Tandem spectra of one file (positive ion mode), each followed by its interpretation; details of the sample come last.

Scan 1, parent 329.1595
311.149	49	C16H23O6+ (H2O lost)
293.138	26	C16H21O5+ (2 H2O lost)
275.128	60	C16H19O4+ (3 H2O lost)
257.117	79	C16H17O3+ (H8O4 lost)
229.122	26	C15H17O2+ (CH8O5 lost)
201.091	20	C13H13O2+ (C3H12O5 lost)
187.097	21	C9H15O4+ (C7H10O3 lost)
169.050	17	C8H9O4+ (C8H16O3 lost)
161.060	100	C10H9O2+ (C6H16O5 lost)
141.091	68	C8H13O2+ (C8H12O5 lost)
141.055	24	C7H9O3+ (C9H16O4 lost)
123.044	23	C7H7O2+
116.107	34
95.086	27	C7H11+
Assignment: Ion C16H25O7+, likely [M+H]+ of C16H24O7; structure open. Estimated probability 0.95. It comes off at 2.7 min.

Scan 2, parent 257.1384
257.139	15	C13H21O5+ (precursor)
239.128	15	C13H19O4+ (H2O lost)
225.112	15	C12H17O4+ (CH4O lost)
207.102	100	C12H15O3+ (CH6O2 lost)
197.117	14	C11H17O3+ (C2H4O2 lost)
189.091	61	C12H13O2+ (CH8O3 lost)
179.107	27	C11H15O2+ (C2H6O3 lost)
165.091	71	C10H13O2+ (C3H8O3 lost)
161.096	19	C11H13O+ (C2H8O4 lost)
147.080	19	C10H11O+ (C3H10O4 lost)
137.096	13	C9H13O+ (C4H8O4 lost)
135.044	36	C8H7O2+ (C5H14O3 lost)
123.044	33	C7H7O2+ (C6H14O3 lost)
121.065	11	C8H9O+ (C5H12O4 lost)
Assignment: Composition C13H21O5+; not identified further. Estimated probability 1.00. It comes off at 2.7 min.

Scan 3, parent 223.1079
223.110	12	C11H15N2O3+ (precursor)
206.081	10	C11H12NO3+ (NH3 lost)
205.099	9
205.086	18
183.102	26	C10H15O3+ (CN2 lost)
181.085	9
178.123	17
163.087	100	C9H11N2O+ (C2H4O2 lost)
163.039	9	C9H7O3+ (C2H8N2 lost)
149.060	15	C9H9O2+ (C2H6N2O lost)
149.023	49	C8H5O3+ (C3H10N2 lost)
145.076	38	C9H9N2+ (C2H6O3 lost)
135.092	11	C8H11N2+ (C3H4O3 lost)
135.044	18	C8H7O2+ (C3H8N2O lost)
Assignment: Ion C11H15N2O3+, likely [M+H]+ of C11H14N2O3; structure open. Estimated probability 0.73. It comes off at 2.8 min.

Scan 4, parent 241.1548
241.155	100	C12H21N2O3+ (precursor)
224.128	5	C12H18NO3+ (NH3 lost)
223.060	3
213.160	8	C11H21N2O2+ (CO lost)
200.117	3
199.116	16
198.113	14	C10H16NO3+ (C2H5N lost)
197.165	3	C11H21N2O+ (CO2 lost)
196.133	20	C11H18NO2+ (CH3NO lost)
195.065	3
156.102	3	C8H14NO2+ (C4H7NO lost)
151.073	8
128.107	10	C7H14NO+ (C5H7NO2 lost)
86.060	5	C4H8NO+ (C8H13NO2 lost)
Assignment: Ion C12H21N2O3+, likely [M+H]+ of C12H20N2O3; structure open. Estimated probability 0.96. It comes off at 2.9 min.

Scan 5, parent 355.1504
337.139	11	C16H21N2O6+ (H2O lost)
291.135	5	C15H19N2O4+ (CH2O2 + H2O lost)
241.098	6	C14H13N2O2+ (C2H10O5 lost)
197.101	5
196.097	23	C10H14NO3+ (C6H9NO4 lost)
189.033	4
173.092	26	C7H13N2O3+ (C9H10O4 lost)
166.058	5
165.055	100	C9H9O3+ (C7H14N2O4 lost)
155.082	6	C7H11N2O2+
155.070	6	C8H11O3+
128.071	60	C6H10NO2+
127.087	8	C6H11N2O+
62.060	7	C2H8NO+
Assignment: Ion C16H23N2O7+, likely [M+H]+ of C16H22N2O7; structure open. Estimated probability 0.96. It comes off at 3.0 min.
Candidates for C16H22N2O7 [M+H]+, with the chance of each: 0.11 COc1cc(OC)cc(C(=O)NC(CCC(=O)NCCO)C(=O)O)c1 (in silico); 0.89 other

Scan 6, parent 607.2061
607.206	37	C28H28FN8O7+ (precursor)
493.138	14
437.149	3
364.107	11
359.101	10
342.094	7
341.091	100
324.083	3
323.080	31
309.064	3
295.085	12	C13H8FN8+
281.070	5	C12H6FN8+
245.033	6
227.023	6
Assignment: Best formula C28H27FN8O7 as [M+H]+; not identified further. It comes off at 3.1 min.

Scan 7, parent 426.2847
406.163	27
364.220	16
363.217	100	C21H31O5+ (C2H9NO lost)
345.206	44	C21H29O4+ (C2H11NO2 lost)
327.195	24	C21H27O3+ (C2H13NO3 lost)
223.096	29	C12H15O4+
179.070	26	C10H11O3+
177.091	25	C11H13O2+
169.050	35	C8H9O4+
147.117	34	C11H15+
141.055	29	C7H9O3+
123.044	16	C7H7O2+
109.101	16	C8H13+
86.097	42
Assignment: Composition C23H40NO6+; not identified further. Estimated probability 0.99. It comes off at 3.3 min.

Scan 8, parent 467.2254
467.226	100	C22H36NaO9+ (precursor)
450.219	7
449.215	42	C22H34NaO8+ (H2O lost)
435.199	2
431.207	3
417.189	3
305.173	4	C16H26NaO4+ (C6H10O5 lost)
235.144	1
188.071	1
185.042	2	C6H10NaO5+
136.076	2
Assignment: Ion C22H36NaO9+, likely [M+Na]+ of C22H36O9; structure open. Estimated probability 0.96. It comes off at 3.4 min.

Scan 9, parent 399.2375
363.217	8	C21H31O5+ (2 H2O lost)
223.096	8	C12H15O4+ (C9H20O3 lost)
215.091	22	C10H15O5+ (C11H20O2 lost)
198.084	6
197.081	100	C10H13O4+
179.070	24	C10H11O3+
177.091	7	C11H13O2+
169.050	7	C8H9O4+
151.075	6	C9H11O2+
143.107	19	C8H15O2+
141.055	9	C7H9O3+
137.060	8	C8H9O2+
127.112	5	C8H15O+
125.096	9	C8H13O+
Assignment: Composition C21H35O7+; not identified further. Estimated probability 0.98. It comes off at 3.4 min.

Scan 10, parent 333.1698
333.170	50	C19H25O5+ (precursor)
315.160	16	C19H23O4+ (H2O lost)
305.175	64	C18H25O4+ (CO lost)
301.143	12	C18H21O4+ (CH4O lost)
288.168	11
287.164	100	C18H23O3+ (CH2O2 lost)
255.138	16	C17H19O2+ (C2H6O3 lost)
203.107	12	C13H15O2+ (C6H10O3 lost)
179.107	15	C11H15O2+ (C8H10O3 lost)
175.112	15	C12H15O+ (C7H10O4 lost)
161.096	30	C11H13O+ (C8H12O4 lost)
157.050	12	C7H9O4+ (C12H16O lost)
141.055	61	C7H9O3+ (C12H16O2 lost)
139.039	89	C7H7O3+ (C12H18O2 lost)
Assignment: Composition C19H25O5+; not identified further. Estimated probability 0.99. It comes off at 3.6 min.

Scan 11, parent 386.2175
351.180	61	C19H27O6+ (H2O + NH3 lost)
333.169	100	C19H25O5+ (2 H2O + NH3 lost)
301.144	38	C18H21O4+ (CH11NO3 lost)
247.167	50
221.117	65	C13H17O3+ (C6H15NO4 lost)
203.107	63	C13H15O2+ (C6H17NO5 lost)
193.122	71	C12H17O2+ (C7H15NO5 lost)
179.107	60	C11H15O2+
177.127	48	C12H17O+
175.112	59	C12H15O+
161.096	53	C11H13O+
159.065	32	C7H11O4+
139.039	80	C7H7O3+
99.044	51	C5H7O2+
Assignment: Ion C19H32NO7+, likely [M+NH4]+ of C19H28O7; structure open. Estimated probability 0.97. It comes off at 3.6 min.

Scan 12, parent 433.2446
378.051	4
345.181	4	C19H25N2O4+ (C3H8N2O lost)
320.161	25	C16H22N3O4+ (C6H11NO lost)
301.141	4
256.166	5	C12H22N3O3+ (C10H11NO2 lost)
238.155	15	C12H20N3O2+ (C10H13NO3 lost)
235.108	13	C12H15N2O3+ (C10H18N2O2 lost)
210.160	4
160.076	4
151.095	5
150.091	100	C9H12NO+
143.082	56	C6H11N2O2+
115.087	17	C5H11N2O+
58.065	22	C3H8N+
Assignment: Ion C22H33N4O5+, likely [M+H]+ of C22H32N4O5; structure open. Estimated probability 0.99. It comes off at 3.7 min.
Candidates for C22H32N4O5 [M+H]+, with the chance of each: 0.06 CC(C)CC1NC(=O)C(C)N(C)C(=O)CNC(=O)C(C(O)c2ccccc2)N(C)C1=O; 0.04 CC(C)CC1NC(=O)C(C)N(C)C(=O)CNC(=O)C(Cc2ccc(O)cc2)N(C)C1=O (in silico); 0.90 other

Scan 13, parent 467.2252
467.227	100	C22H36NaO9+ (precursor)
450.220	7
449.216	45	C22H34NaO8+ (H2O lost)
435.199	6	C21H32NaO8+ (CH4O lost)
431.206	3
426.062	2
422.233	2
417.189	6
316.073	2
315.065	3
305.172	3	C16H26NaO4+ (C6H10O5 lost)
287.071	4
221.093	3
118.086	5
Assignment: Ion C22H36NaO9+, likely [M+Na]+ of C22H36O9; structure open. Estimated probability 0.92. It comes off at 3.7 min.

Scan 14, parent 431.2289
431.232	40	C22H31N4O5+ (precursor)
374.207	15	C20H28N3O4+ (C2H3NO lost)
346.176	20	C18H24N3O4+ (C4H7NO lost)
329.169	11
328.166	79	C18H22N3O3+ (C4H9NO2 lost)
318.145	16	C16H20N3O4+ (C6H11NO lost)
272.176	21	C16H22N3O+ (C6H9NO4 lost)
238.155	11	C12H20N3O2+ (C10H11NO3 lost)
233.092	23	C12H13N2O3+ (C10H18N2O2 lost)
205.097	15	C11H13N2O2+
199.144	18	C10H19N2O2+
171.149	26	C9H19N2O+
148.076	14	C9H10NO+
58.065	100	C3H8N+
Assignment: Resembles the [M+H]+ spectrum of Tentoxin (CC(C)CC1NC(=O)C(C)N(C)C(=O)CNC(=O)C(=Cc2ccccc2)N(C)C1=O, m/z 415.2340); the precursor differs by +O. So [M+H]+ of C22H30N4O5. Suggests an extra oxygen (hydroxylated or oxidized form). The formula is firmer than the structure. It comes off at 3.8 min.

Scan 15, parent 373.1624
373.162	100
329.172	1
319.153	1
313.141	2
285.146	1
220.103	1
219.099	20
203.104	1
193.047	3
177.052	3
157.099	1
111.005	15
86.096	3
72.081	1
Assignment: Unknown. It comes off at 4.1 min.

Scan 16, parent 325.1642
289.145	10
257.118	9	C16H17O3+ (CH8O3 lost)
229.122	18	C15H17O2+ (C2H8O4 lost)
201.128	9	C14H17O+ (C3H8O5 lost)
201.091	9
193.086	43	C11H13O3+ (C6H12O3 lost)
179.070	14	C10H11O3+ (C7H14O3 lost)
173.096	8	C12H13O+ (C5H12O5 lost)
161.060	13	C10H9O2+ (C7H16O4 lost)
153.055	100	C8H9O3+ (C9H16O3 lost)
139.039	23	C7H7O3+ (C10H18O3 lost)
123.044	9	C7H7O2+
95.086	9	C7H11+
81.070	12	C6H9+
Assignment: Ion C17H25O6+, likely [M+H]+ of C17H24O6; structure open. Estimated probability 0.83. It comes off at 4.2 min.

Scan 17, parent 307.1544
307.156	71	C17H23O5+ (precursor)
289.144	76	C17H21O4+ (H2O lost)
257.117	62	C16H17O3+ (CH6O2 lost)
229.122	94	C15H17O2+ (C2H6O3 lost)
211.112	49	C15H15O+ (C2H8O4 lost)
201.128	42	C14H17O+ (C3H6O4 lost)
201.091	39	C13H13O2+ (C4H10O3 lost)
193.086	99	C11H13O3+ (C6H10O2 lost)
183.117	38	C14H15+ (C3H8O5 lost)
161.060	44	C10H9O2+ (C7H14O3 lost)
153.055	82	C8H9O3+ (C9H14O2 lost)
123.044	75	C7H7O2+ (C10H16O3 lost)
95.086	41	C7H11+
81.070	100	C6H9+
Assignment: Level 4: C17H23O5+. It comes off at 4.2 min.

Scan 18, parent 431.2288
328.166	19	C18H22N3O3+ (C4H9NO2 lost)
318.145	11	C16H20N3O4+ (C6H11NO lost)
287.103	9	C15H15N2O4+ (C7H16N2O lost)
271.144	62	C16H19N2O2+ (C6H12N2O3 lost)
238.155	10	C12H20N3O2+ (C10H11NO3 lost)
233.092	77	C12H13N2O3+ (C10H18N2O2 lost)
205.097	13	C11H13N2O2+
199.144	14	C10H19N2O2+
187.087	9	C11H11N2O+
171.149	24	C9H19N2O+
148.076	10	C9H10NO+
143.082	40	C6H11N2O2+
115.087	18	C5H11N2O+
58.065	100	C3H8N+
Assignment: Ion C22H31N4O5+, likely [M+H]+ of C22H30N4O5; structure open. Estimated probability 0.98. It comes off at 4.2 min.

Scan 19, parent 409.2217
341.174	30	C21H25O4+ (CH8O3 lost)
219.138	87	C14H19O2+ (C8H14O5 lost)
201.127	42	C14H17O+
173.133	31	C13H17+
153.055	100	C8H9O3+
145.101	33	C11H13+
123.080	35	C8H11O+
123.044	46	C7H7O2+
121.101	32	C9H13+
121.065	60	C8H9O+
107.086	42	C8H11+
95.086	44	C7H11+
93.070	41	C7H9+
81.070	30	C6H9+
Assignment: Ion C22H33O7+, likely [M+H]+ of C22H32O7; structure open. Estimated probability 0.95. It comes off at 4.2 min.

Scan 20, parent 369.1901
351.180	23	C19H27O6+ (H2O lost)
333.170	25	C19H25O5+ (2 H2O lost)
319.154	27	C18H23O5+ (CH6O2 lost)
301.143	26	C18H21O4+ (CH8O3 lost)
273.149	24	C17H21O3+ (C2H8O4 lost)
255.138	27	C17H19O2+ (C2H10O5 lost)
179.107	100	C11H15O2+ (C8H14O5 lost)
177.128	28	C12H17O+ (C7H12O6 lost)
175.112	22	C12H15O+ (C7H14O6 lost)
161.096	49	C11H13O+
133.101	20	C10H13+
119.086	23	C9H11+
99.044	20	C5H7O2+
85.028	44	C4H5O2+
Assignment: Ion formula probably C19H29O7+. This ion alone may not settle the call. Estimated probability 0.74. It comes off at 4.3 min.

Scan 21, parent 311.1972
311.197	100	C16H27N2O4+ (precursor)
283.202	6	C15H27N2O3+ (CO lost)
266.196	2
266.175	11	C15H24NO3+ (CH3NO lost)
265.191	49	C15H25N2O2+ (CH2O2 lost)
255.077	3
220.170	22	C14H22NO+ (C2H5NO3 lost)
198.113	3	C10H16NO3+ (C6H11NO lost)
197.129	4	C10H17N2O2+ (C6H10O2 lost)
156.102	4	C8H14NO2+ (C8H13NO2 lost)
152.107	4	C9H14NO+ (C7H13NO3 lost)
138.128	5	C9H16N+ (C7H11NO4 lost)
86.096	40	C5H12N+
69.070	4	C5H9+
Assignment: Level 4: C16H27N2O4+. It comes off at 4.4 min.

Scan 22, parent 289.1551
289.155	100	C16H21N2O3+ (precursor)
272.128	10	C16H18NO3+ (NH3 lost)
261.160	8	C15H21N2O2+ (CO lost)
245.165	6	C15H21N2O+ (CO2 lost)
245.137	4
244.134	45	C15H18NO2+ (CH3NO lost)
232.084	6	C12H12N2O3+•
189.102	3	C11H13N2O+ (C5H8O2 lost)
188.071	9	C11H10NO2+ (C5H11NO lost)
180.102	5	C10H14NO2+ (C6H7NO lost)
134.060	14	C8H8NO+ (C8H13NO2 lost)
111.081	3	C7H11O+ (C9H10N2O2 lost)
110.060	3	C6H8NO+ (C10H13NO2 lost)
108.081	2	C7H10N+ (C9H11NO3 lost)
Assignment: Ion C16H21N2O3+, likely [M+H]+ of C16H20N2O3; structure open. Estimated probability 0.86. It comes off at 4.4 min.

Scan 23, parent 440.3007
423.250	25
404.211	20
359.222	100	C22H31O4+ (C2H11NO2 lost)
341.211	43	C22H29O3+ (C2H13NO3 lost)
327.196	28	C21H27O3+ (C3H15NO3 lost)
309.185	21	C21H25O2+ (C3H17NO4 lost)
229.159	55	C16H21O+
201.164	92	C15H21+
187.148	58	C14H19+
159.117	20	C12H15+
145.101	35	C11H13+
119.086	41	C9H11+
109.101	32	C8H13+
81.070	20	C6H9+
Assignment: Ion C24H42NO6+, likely [M+NH4]+ of C24H38O6; structure open. Estimated probability 0.91. It comes off at 4.4 min.

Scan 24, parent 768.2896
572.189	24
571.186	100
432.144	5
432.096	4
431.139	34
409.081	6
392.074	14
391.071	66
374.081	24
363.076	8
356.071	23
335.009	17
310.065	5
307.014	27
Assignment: Unknown. It comes off at 4.5 min.

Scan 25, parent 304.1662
304.165	5	C16H22N3O3+ (precursor)
245.128	5	C14H17N2O2+ (C2H5NO lost)
219.113	23	C12H15N2O2+ (C4H7NO lost)
191.118	12	C11H15N2O+ (C5H7NO2 lost)
180.102	5	C10H14NO2+ (C6H8N2O lost)
135.100	5
134.096	100	C9H12N+ (C7H10N2O3 lost)
131.049	6	C9H7O+ (C7H15N3O2 lost)
58.065	72	C3H8N+
Assignment: Ion C16H22N3O3+, likely [M+H]+ of C16H21N3O3; structure open. Estimated probability 0.91. It comes off at 4.6 min.
Candidates for C16H21N3O3 [M+H]+, with the chance of each: 0.11 CC1C(=O)N(C)C(Cc2ccccc2)C(=O)NCC(=O)N1C (in silico); 0.03 CC1C(=O)NCC(=O)N(C)C(Cc2ccccc2)C(=O)N1C (in silico); 0.86 other

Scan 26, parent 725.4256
448.129	5
391.106	5
364.220	14
363.217	100	C21H31O5+
346.209	5
345.206	27	C21H29O4+
327.195	16	C21H27O3+
309.185	9	C21H25O2+
223.169	15	C14H23O2+
221.117	4	C13H17O3+
219.102	4	C13H15O3+
205.159	7	C14H21O+
201.091	5	C13H13O2+
123.044	10	C7H7O2+
Assignment: Composition C42H61O10+; not identified further. Estimated probability 0.92. It comes off at 4.8 min.

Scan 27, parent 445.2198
445.220	100	C23H34NaO7+ (precursor)
427.284	2
409.273	4
399.214	8	C22H32NaO5+ (CH2O2 lost)
390.071	27
386.202	4
385.198	27	C21H30NaO5+ (C2H4O2 lost)
372.060	2
343.021	3
340.197	2
339.193	12	C20H28NaO3+ (C3H6O4 lost)
334.009	6
237.073	7	C10H14NaO5+
163.036	2	C7H8NaO3+
Assignment: Ion C23H34NaO7+, likely [M+Na]+ of C23H34O7; structure open. Estimated probability 0.99. It comes off at 4.9 min.

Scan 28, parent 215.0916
198.084	5
197.081	100	C10H13O4+ (H2O lost)
180.074	3
179.070	52	C10H11O3+ (2 H2O lost)
172.097	5
151.075	25	C9H11O2+ (CH2O2 + H2O lost)
137.060	26
135.044	3
133.065	3	C9H9O+ (CH6O4 lost)
123.044	3	C7H7O2+ (C3H8O3 lost)
109.065	6	C7H9O+ (C3H6O4 lost)
55.018	2
Assignment: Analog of Divaric acid (CCCc1cc(O)cc(O)c1C(=O)O); mass difference +18.0106, +H2O. That gives C10H15O5+. Reads as water added: a hydrated form, or a less dehydrated ion of the same compound. The scaffold is a hypothesis. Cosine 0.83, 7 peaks. It comes off at 5.5 min.

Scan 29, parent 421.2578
421.264	54
403.249	69	C24H35O5+ (H2O lost)
343.227	90	C22H31O3+ (C2H6O3 lost)
311.201	44	C21H27O2+ (C3H10O4 lost)
249.185	66	C16H25O2+ (C8H12O4 lost)
189.164	72	C14H21+
155.070	58	C8H11O3+
147.117	47	C11H15+
133.101	43	C10H13+
123.044	98	C7H7O2+
119.086	58	C9H11+
109.101	100	C8H13+
107.086	40	C8H11+
95.049	72	C6H7O+
Assignment: Ion formula probably C24H37O6+. Estimated probability 0.77. It comes off at 5.5 min.

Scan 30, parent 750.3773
750.378	100	C42H49FN7O5+ (precursor)
542.197	35
420.159	15
403.156	48
402.149	26
385.143	16
384.138	73
334.014	16
295.099	19	C16H12FN4O+
263.109	30	C7H15N6O5+
261.093	15	C7H13N6O5+
258.070	16	C7H10N6O5+•
243.083	18	C7H11N6O4+
230.075	19	C6H10N6O4+•
Assignment: Ion C42H49FN7O5+; neutral C42H48FN7O5, RDBE 22; structure open. It comes off at 5.5 min.

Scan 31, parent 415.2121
397.236	5
374.056	4
345.017	4
312.171	9
302.150	3
271.206	7	C19H27O+ (C5H4O5 lost)
256.181	4
253.195	4
207.063	13
199.145	3
171.149	4
120.089	5
119.086	100	C9H11+
58.065	14
Assignment: Composition C24H31O6+; not identified further. Estimated probability 0.95. It comes off at 5.9 min.
Candidates for C24H30O6 [M+H]+, with the chance of each: 0.15 Austinoneol, C=C1C2(C)CC3=C(C)C4(C=CC(=O)OC4(C)C)CCC3(C)C1(C(=O)OC)C(=O)C2O; 0.85 other

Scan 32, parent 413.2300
413.230	100	C23H34NaO5+ (precursor)
325.214	2
273.183	2
271.206	4	C19H27O+ (C4H7NaO4 lost)
253.195	3	C19H25+ (C4H9NaO5 lost)
246.073	2
231.172	6	C14H24NaO+ (C9H10O4 lost)
214.107	2
206.051	5
205.047	69	C9H10NaO4+
147.077	3
130.050	2
95.086	2
85.065	2
Assignment: Ion C23H34NaO5+, likely [M+Na]+ of C23H34O5; structure open. Estimated probability 0.91. It comes off at 6.0 min.

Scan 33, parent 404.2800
359.222	100	C22H31O4+ (C2H7N lost)
341.211	29	C22H29O3+ (C2H9NO lost)
309.185	26	C21H25O2+ (C3H13NO2 lost)
187.149	25	C14H19+
147.117	48	C11H15+
145.101	34	C11H13+
135.081	38	C9H11O+
123.044	40	C7H7O2+
119.086	25	C9H11+
109.101	25	C8H13+
107.086	25	C8H11+
95.086	29	C7H11+
95.049	24	C6H7O+
81.070	26	C6H9+
Assignment: Ion formula probably C24H38NO4+. Estimated probability 0.78. It comes off at 6.0 min.

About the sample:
Species: Alternaria
Acquired on: Q Exactive
Study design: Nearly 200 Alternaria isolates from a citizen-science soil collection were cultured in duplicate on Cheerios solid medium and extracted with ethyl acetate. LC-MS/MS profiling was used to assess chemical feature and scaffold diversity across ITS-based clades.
Material: fungal culture extract
Time: 3 weeks
Method: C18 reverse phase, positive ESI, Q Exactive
Extract: ethyl acetate
Title: Chemical and Genetic Fungal Diversity
